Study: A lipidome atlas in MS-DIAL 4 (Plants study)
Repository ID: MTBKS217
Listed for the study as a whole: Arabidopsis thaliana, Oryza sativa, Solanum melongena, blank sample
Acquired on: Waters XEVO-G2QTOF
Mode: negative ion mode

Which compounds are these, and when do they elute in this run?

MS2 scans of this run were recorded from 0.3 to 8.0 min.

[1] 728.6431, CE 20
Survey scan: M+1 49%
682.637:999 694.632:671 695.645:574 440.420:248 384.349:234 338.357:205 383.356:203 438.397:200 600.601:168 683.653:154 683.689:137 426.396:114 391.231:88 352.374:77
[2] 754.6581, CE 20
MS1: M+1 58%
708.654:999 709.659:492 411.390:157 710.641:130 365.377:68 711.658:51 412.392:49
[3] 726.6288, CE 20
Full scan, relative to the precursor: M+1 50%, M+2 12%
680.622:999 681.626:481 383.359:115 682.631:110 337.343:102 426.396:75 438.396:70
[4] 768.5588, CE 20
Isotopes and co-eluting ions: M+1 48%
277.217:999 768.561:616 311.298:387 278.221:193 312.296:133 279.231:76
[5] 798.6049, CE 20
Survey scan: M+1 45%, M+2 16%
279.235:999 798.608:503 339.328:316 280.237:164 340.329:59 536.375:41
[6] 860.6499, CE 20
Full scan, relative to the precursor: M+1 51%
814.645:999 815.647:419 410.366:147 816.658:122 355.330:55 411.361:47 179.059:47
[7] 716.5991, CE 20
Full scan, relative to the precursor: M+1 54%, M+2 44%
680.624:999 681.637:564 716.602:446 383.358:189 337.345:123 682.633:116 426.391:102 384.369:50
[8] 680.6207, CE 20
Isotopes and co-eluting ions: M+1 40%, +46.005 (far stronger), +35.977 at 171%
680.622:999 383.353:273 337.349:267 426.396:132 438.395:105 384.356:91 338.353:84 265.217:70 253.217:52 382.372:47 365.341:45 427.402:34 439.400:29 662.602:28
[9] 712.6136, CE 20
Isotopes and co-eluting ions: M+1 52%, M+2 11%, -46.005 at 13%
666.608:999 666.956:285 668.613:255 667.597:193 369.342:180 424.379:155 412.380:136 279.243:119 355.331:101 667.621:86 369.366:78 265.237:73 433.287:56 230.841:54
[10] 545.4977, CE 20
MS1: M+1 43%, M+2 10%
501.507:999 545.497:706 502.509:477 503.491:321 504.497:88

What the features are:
1 (728.6431): The ion is C43H86NO7-. Class: Sphingolipids. Estimated probability 1.00. It comes off at 6.0 min.
2 (754.6581): The ion is C45H88NO7-. Class: Sphingolipids. It comes off at 6.3 min.
3 (726.6288): The ion is C43H84NO7-. It comes off at 5.7 min.
4 (768.5588): C43H80NO8P, seen as [M-H]-: PE 18:3_20:0. It comes off at 4.8 min.
5 (798.6049): [M-H]- of PE 18:2_22:0, C45H86NO8P (rule-based lipid annotation). It comes off at 5.5 min.
6 (860.6499): The ion is C47H90NO12-. Class: Sphingolipids. Estimated probability 1.00. It comes off at 4.9 min.
7 (716.5991): [M+Cl]- of Cer 42:1;O4, C42H83NO5. Another ion of the same compound would help confirm this. Estimated probability 0.90. It comes off at 5.7 min.
8 (680.6207): C42H82NO5-; most likely C42H83NO5 as [M-H]-. No structure assigned. Estimated probability 0.99. It comes off at 5.7 min.
9 (712.6136): The ion is C42H82NO7-. It comes off at 5.5 min.
10 (545.4977): C36H65O3-; most likely C36H66O3 as [M-H]-. No structure assigned. Class: Pyrans. It comes off at 6.6 min.
Possible structures for C36H66O3 [M-H]- (probability): CCCCCCCCCCCCCCCCCCCCCCCCCCCCCCCc1cc(O)cc(=O)o1 (in silico) 0.12; none of these 0.88
